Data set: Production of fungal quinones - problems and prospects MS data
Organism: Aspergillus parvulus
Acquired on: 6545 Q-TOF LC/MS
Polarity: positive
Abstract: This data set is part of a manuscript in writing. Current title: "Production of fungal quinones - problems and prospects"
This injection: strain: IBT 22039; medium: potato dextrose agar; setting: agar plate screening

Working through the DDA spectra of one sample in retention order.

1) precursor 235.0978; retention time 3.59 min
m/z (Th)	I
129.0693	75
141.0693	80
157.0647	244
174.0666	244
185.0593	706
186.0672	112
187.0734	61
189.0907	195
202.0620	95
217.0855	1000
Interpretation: The ion is C13H15O4+.
Assigned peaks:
  217.0855 = C13H13O3+ (loss of H2O)
  189.0907 = C12H13O2+ (loss of CH2O2)
  187.0734 = C12H11O2+ (loss of CH4O2)
  186.0672 = C12H10O2+•
  185.0593 = C12H9O2+ (loss of CH6O2)
  174.0666 = C11H10O2+•
  157.0647 = C11H9O+ (loss of C2H6O3)
  141.0693 = C11H9+ (loss of C2H6O4)
  129.0693 = C10H9+

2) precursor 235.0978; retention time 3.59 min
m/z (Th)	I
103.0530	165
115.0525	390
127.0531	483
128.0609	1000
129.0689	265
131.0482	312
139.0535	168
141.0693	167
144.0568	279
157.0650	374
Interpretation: The ion is C13H15O4+.
Assigned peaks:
  144.0568 = C10H8O+•
  141.0693 = C11H9+ (loss of C2H6O4)
  139.0535 = C11H7+ (loss of C2H8O4)
  131.0482 = C9H7O+
  129.0689 = C10H9+
  128.0609 = C10H8+•
  127.0531 = C10H7+
  115.0525 = C9H7+
  103.0530 = C8H7+

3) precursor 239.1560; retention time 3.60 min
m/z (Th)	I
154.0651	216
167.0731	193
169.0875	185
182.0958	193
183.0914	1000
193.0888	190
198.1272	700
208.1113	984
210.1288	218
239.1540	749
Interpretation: The ion is C16H19N2+.
Assigned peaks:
  239.1540 = C16H19N2+ precursor
  208.1113 = C15H14N+ (loss of CH5N)
  198.1272 = C14H16N+ (loss of C2H3N)
  183.0914 = C12H11N2+ (loss of C4H8)
  182.0958 = C13H12N+ (loss of C3H7N)
  169.0875 = C12H11N+•

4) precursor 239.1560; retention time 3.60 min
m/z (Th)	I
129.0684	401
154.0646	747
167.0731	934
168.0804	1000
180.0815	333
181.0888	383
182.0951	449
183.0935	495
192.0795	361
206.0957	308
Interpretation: The ion is C16H19N2+. Likely class: Ergoline and derivatives.
Assigned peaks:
  182.0951 = C13H12N+ (loss of C3H7N)
  168.0804 = C12H10N+ (loss of C4H9N)
  154.0646 = C11H8N+ (loss of C5H11N)
  129.0684 = C10H9+

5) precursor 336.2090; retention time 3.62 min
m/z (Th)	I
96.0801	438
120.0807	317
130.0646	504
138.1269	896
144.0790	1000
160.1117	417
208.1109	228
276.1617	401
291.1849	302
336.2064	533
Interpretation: Likely formula C21H25N3O ([M+H]+, ion C21H26N3O+).
Assigned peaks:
  336.2064 = C21H26N3O+ precursor
  291.1849 = C20H23N2+ (loss of CH3NO)
  276.1617 = C19H20N2+•
  208.1109 = C15H14N+
  160.1117 = C11H14N+
  144.0790 = C10H10N+
  138.1269 = C9H16N+
  130.0646 = C9H8N+
  120.0807 = C8H10N+
  96.0801 = C6H10N+
Chance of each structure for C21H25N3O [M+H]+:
  CC1(C)c2[nH]c3ccccc3c2CC23CN4CCCC4(CC21)C(=O)N3, p=13%
  CC1(C)c2[nH]c3ccccc3c2CC23NC(=O)C4(CCCN42)CCC13, p=5%
  something else, p=82%

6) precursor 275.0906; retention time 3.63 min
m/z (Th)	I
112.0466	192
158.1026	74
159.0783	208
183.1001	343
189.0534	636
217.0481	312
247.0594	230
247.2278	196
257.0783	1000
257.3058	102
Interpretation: No confident match or formula.

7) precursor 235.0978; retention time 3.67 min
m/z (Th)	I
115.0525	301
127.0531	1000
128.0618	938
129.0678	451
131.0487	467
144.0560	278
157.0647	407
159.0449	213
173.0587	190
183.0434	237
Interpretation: Likely formula C13H14O4 ([M+H]+, ion C13H15O4+).
Assigned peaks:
  183.0434 = C12H7O2+ (loss of CH8O2)
  173.0587 = C11H9O2+ (loss of C2H6O2)
  144.0560 = C10H8O+•
  131.0487 = C9H7O+
  128.0618 = C10H8+•
  127.0531 = C10H7+
  115.0525 = C9H7+

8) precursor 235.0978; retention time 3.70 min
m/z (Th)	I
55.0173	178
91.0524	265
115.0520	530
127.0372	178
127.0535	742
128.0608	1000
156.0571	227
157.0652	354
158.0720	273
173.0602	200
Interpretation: Likely formula C13H14O4 ([M+H]+, ion C13H15O4+).
Assigned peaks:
  158.0720 = C11H10O+•
  128.0608 = C10H8+•
  127.0535 = C10H7+
  127.0372 = C6H7O3+
  55.0173 = C3H3O+

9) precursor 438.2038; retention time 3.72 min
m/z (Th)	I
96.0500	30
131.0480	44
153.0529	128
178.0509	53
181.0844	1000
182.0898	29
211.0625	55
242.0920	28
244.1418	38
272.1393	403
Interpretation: No annotation.

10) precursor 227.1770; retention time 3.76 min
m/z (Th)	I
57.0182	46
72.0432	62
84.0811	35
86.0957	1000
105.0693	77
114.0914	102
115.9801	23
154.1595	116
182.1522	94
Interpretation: Likely formula C12H22N2O2 ([M+H]+, ion C12H23N2O2+).
Assigned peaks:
  182.1522 = C11H20NO+ (loss of CH3NO)
  114.0914 = C6H12NO+
  105.0693 = C8H9+
  86.0957 = C5H12N+
  72.0432 = C3H6NO+
Chance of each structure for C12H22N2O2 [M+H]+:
  Cyclo(L-leucyl-leucyl), CC(C)CC1NC(=O)C(CC(C)C)NC1=O, p=51%
  Cyclo-(Leu-Ile), CCC(C)C1N=C(O)C(CC(C)C)N=C1O, p=4%
  something else, p=45%

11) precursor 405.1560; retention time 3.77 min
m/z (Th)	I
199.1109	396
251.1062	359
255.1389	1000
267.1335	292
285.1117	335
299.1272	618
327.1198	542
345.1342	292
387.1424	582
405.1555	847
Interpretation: Formula only (level 4): ion C20H23F2N4OS+; adduct uncertain.
Assigned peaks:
  405.1555 = C20H23F2N4OS+ precursor
  387.1424 = C20H21F2N4S+ (loss of H2O)
  285.1117 = C15H14FN4O+
  267.1335 = C16H17N3O+•
  255.1389 = C12H17F2N4+
  251.1062 = C12H17N3OS+•
  199.1109 = C14H15O+

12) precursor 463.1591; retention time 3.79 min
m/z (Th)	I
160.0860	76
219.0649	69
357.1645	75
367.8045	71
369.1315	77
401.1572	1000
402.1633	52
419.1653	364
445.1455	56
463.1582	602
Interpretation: Not annotated.

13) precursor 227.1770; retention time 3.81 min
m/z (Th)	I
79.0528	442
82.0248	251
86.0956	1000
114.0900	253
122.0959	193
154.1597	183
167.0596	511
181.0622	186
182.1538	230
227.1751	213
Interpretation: The ion is C12H23N2O2+. Likely class: Carboxylic acids and derivatives.
Assigned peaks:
  227.1751 = C12H23N2O2+ precursor
  122.0959 = C8H12N+
  114.0900 = C6H12NO+
  86.0956 = C5H12N+
  79.0528 = C6H7+
Chance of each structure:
  Cyclo-(Leu-Ile), CCC(C)C1N=C(O)C(CC(C)C)N=C1O as [M+H]+, p=10%
  Leucylleucine, CC(C)CC(N)C(=O)NC(CC(C)C)C(=O)O as [M+H-H2O]+, p=5%
  something else, p=85%

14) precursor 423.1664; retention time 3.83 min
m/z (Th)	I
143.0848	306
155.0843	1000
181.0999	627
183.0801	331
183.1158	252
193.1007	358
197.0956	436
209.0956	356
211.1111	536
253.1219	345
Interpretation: Likely formula C21H26O9 ([M+H]+, ion C21H27O9+).
Assigned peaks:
  253.1219 = C17H17O2+
  211.1111 = C15H15O+
  209.0956 = C15H13O+
  197.0956 = C14H13O+
  193.1007 = C15H13+
  183.1158 = C14H15+
  183.0801 = C13H11O+
  181.0999 = C14H13+
  155.0843 = C12H11+
  143.0848 = C11H11+

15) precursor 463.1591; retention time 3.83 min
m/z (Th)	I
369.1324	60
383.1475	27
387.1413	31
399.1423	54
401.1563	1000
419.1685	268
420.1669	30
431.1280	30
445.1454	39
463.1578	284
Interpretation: No annotation.

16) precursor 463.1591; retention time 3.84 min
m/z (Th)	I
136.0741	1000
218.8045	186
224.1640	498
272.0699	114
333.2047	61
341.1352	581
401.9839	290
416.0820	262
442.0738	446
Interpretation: No annotation.

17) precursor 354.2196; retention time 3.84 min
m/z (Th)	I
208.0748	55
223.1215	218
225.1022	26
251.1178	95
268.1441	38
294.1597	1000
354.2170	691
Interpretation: Likely formula C21H27N3O2 ([M+H]+, ion C21H28N3O2+). Likely class: Ergoline and derivatives.
Assigned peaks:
  354.2170 = C21H28N3O2+ precursor
  223.1215 = C15H15N2+
  208.0748 = C14H10NO+
Chance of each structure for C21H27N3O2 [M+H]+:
  CC(C)OC(C)NC(=O)C1C=C2c3cccc4[nH]cc(c34)CC2N(C)C1 (in silico), p=21%
  something else, p=79%

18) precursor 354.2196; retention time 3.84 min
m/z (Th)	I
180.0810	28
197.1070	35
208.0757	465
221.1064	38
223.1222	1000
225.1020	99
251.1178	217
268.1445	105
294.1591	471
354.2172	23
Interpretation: Likely formula C21H27N3O2 ([M+H]+, ion C21H28N3O2+). Likely class: Ergoline and derivatives.
Assigned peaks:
  354.2172 = C21H28N3O2+ precursor
  268.1445 = C18H20O2+•
  225.1020 = C14H13N2O+
  223.1222 = C15H15N2+
Chance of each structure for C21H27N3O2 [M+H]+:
  CC(C)OC(C)NC(=O)C1C=C2c3cccc4[nH]cc(c34)CC2N(C)C1 (in silico), p=12%
  CCCOC(C)NC(=O)C1C=C2c3cccc4[nH]cc(c34)CC2N(C)C1 (in silico), p=6%
  something else, p=82%

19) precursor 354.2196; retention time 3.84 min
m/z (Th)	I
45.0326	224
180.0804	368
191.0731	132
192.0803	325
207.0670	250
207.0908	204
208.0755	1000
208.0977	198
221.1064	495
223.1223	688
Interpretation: Likely formula C21H27N3O2 ([M+H]+, ion C21H28N3O2+). Likely class: Ergoline and derivatives.
Assigned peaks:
  223.1223 = C15H15N2+
  221.1064 = C15H13N2+
  208.0977 = C14H12N2+•
  208.0755 = C14H10NO+
  207.0908 = C14H11N2+
  207.0670 = C14H9NO+•
  192.0803 = C14H10N+
  180.0804 = C13H10N+
  45.0326 = C2H5O+
Chance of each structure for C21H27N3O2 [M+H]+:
  CC(C)C(CO)NC(=O)C1C=C2c3cccc4[nH]cc(c34)CC2N(C)C1 (in silico), p=14%
  CC(O)CC(C)NC(=O)C1C=C2c3cccc4[nH]cc(c34)CC2N(C)C1 (in silico), p=3%
  something else, p=83%

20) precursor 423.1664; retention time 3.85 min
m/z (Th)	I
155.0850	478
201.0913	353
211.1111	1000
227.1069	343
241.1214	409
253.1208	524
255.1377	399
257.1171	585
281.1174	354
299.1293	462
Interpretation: Likely formula C21H26O9 ([M+H]+, ion C21H27O9+).
Assigned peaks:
  255.1377 = C17H19O2+
  253.1208 = C17H17O2+
  241.1214 = C16H17O2+
  211.1111 = C15H15O+
  155.0850 = C12H11+

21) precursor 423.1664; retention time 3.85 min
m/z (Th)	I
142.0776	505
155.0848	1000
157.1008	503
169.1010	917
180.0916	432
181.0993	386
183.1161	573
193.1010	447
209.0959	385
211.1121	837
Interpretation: Likely formula C21H26O9 ([M+H]+, ion C21H27O9+).
Assigned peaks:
  209.0959 = C15H13O+
  193.1010 = C15H13+
  183.1161 = C14H15+
  181.0993 = C14H13+
  180.0916 = C14H12+•
  169.1010 = C13H13+
  157.1008 = C12H13+
  155.0848 = C12H11+
  142.0776 = C11H10+•

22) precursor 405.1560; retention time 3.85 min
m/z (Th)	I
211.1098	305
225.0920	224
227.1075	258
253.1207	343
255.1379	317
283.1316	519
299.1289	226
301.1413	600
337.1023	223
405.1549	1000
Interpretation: No annotation.

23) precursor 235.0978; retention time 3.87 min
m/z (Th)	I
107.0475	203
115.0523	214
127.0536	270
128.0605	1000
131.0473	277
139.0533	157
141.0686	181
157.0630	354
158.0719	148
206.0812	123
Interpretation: Likely formula C13H14O4 ([M+H]+, ion C13H15O4+).
Assigned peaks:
  158.0719 = C11H10O+•
  157.0630 = C11H9O+ (loss of C2H6O3)
  141.0686 = C11H9+ (loss of C2H6O4)
  139.0533 = C11H7+ (loss of C2H8O4)
  131.0473 = C9H7O+
  128.0605 = C10H8+•
  127.0536 = C10H7+
  107.0475 = C7H7O+

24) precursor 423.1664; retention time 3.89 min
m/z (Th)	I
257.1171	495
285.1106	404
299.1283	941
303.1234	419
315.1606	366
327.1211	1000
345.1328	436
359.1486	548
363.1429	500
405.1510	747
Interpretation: The ion is C21H27O9+.
Assigned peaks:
  405.1510 = C21H25O8+ (loss of H2O)
  363.1429 = C19H23O7+ (loss of C2H4O2)
  359.1486 = C20H23O6+ (loss of CH2O2 + H2O)
  345.1328 = C19H21O6+ (loss of C2H6O3)
  327.1211 = C19H19O5+ (loss of C2H8O4)
  285.1106 = C17H17O4+

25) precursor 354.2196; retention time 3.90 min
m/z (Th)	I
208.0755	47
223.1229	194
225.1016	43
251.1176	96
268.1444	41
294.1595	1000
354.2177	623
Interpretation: No annotation.

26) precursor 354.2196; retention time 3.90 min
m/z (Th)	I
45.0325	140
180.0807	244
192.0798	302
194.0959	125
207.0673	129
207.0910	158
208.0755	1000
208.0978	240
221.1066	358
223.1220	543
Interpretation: Likely formula C21H27N3O2 ([M+H]+, ion C21H28N3O2+).
Assigned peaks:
  223.1220 = C15H15N2+
  221.1066 = C15H13N2+
  208.0978 = C14H12N2+•
  208.0755 = C14H10NO+
  207.0910 = C14H11N2+
  207.0673 = C14H9NO+•
  194.0959 = C14H12N+
  192.0798 = C14H10N+
  45.0325 = C2H5O+
Chance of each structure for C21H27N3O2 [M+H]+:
  CC(C)C(CO)NC(=O)C1C=C2c3cccc4[nH]cc(c34)CC2N(C)C1 (in silico), p=14%
  CC(O)CC(C)NC(=O)C1C=C2c3cccc4[nH]cc(c34)CC2N(C)C1 (in silico), p=3%
  something else, p=83%

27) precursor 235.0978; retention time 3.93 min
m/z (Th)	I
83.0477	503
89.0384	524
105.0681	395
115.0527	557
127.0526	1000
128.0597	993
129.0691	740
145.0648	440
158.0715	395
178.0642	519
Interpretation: The ion is C13H15O4+.
Assigned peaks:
  158.0715 = C11H10O+•
  129.0691 = C10H9+
  127.0526 = C10H7+
  115.0527 = C9H7+
  105.0681 = C8H9+
  89.0384 = C7H5+
  83.0477 = C5H7O+

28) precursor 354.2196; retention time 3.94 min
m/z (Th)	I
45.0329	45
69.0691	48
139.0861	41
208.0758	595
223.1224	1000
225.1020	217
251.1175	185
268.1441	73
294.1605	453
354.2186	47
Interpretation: Likely formula C21H27N3O2 ([M+H]+, ion C21H28N3O2+). Likely class: Ergoline and derivatives.
Assigned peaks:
  354.2186 = C21H28N3O2+ precursor
  294.1605 = C20H22O2+•
  251.1175 = C16H15N2O+
  225.1020 = C14H13N2O+
  223.1224 = C15H15N2+
  139.0861 = C7H11N2O+
  69.0691 = C5H9+
  45.0329 = C2H5O+
Chance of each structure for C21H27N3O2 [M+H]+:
  CC(C)OC(C)NC(=O)C1C=C2c3cccc4[nH]cc(c34)CC2N(C)C1 (in silico), p=12%
  CCCOC(C)NC(=O)C1C=C2c3cccc4[nH]cc(c34)CC2N(C)C1 (in silico), p=6%
  something else, p=82%

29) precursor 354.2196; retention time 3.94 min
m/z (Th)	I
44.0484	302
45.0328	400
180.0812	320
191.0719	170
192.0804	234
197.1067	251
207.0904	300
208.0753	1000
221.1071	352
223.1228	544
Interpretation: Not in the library, but it fragments like Ergonovine (CC(CO)N=C(O)C1C=C2c3cccc4[nH]cc(c34)CC2N(C)C1) offset by +28.0313 = +C2H4. Likely C21H27N3O2, observed as [M+H]+. The link is tentative.
Assigned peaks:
  223.1228 = C15H15N2+
  208.0753 = C14H10NO+
  207.0904 = C14H11N2+
  197.1067 = C13H13N2+
  192.0804 = C14H10N+
  191.0719 = C14H9N+•

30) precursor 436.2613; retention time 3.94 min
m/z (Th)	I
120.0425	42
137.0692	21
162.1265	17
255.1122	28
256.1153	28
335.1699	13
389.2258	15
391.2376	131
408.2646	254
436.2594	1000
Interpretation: Unknown.
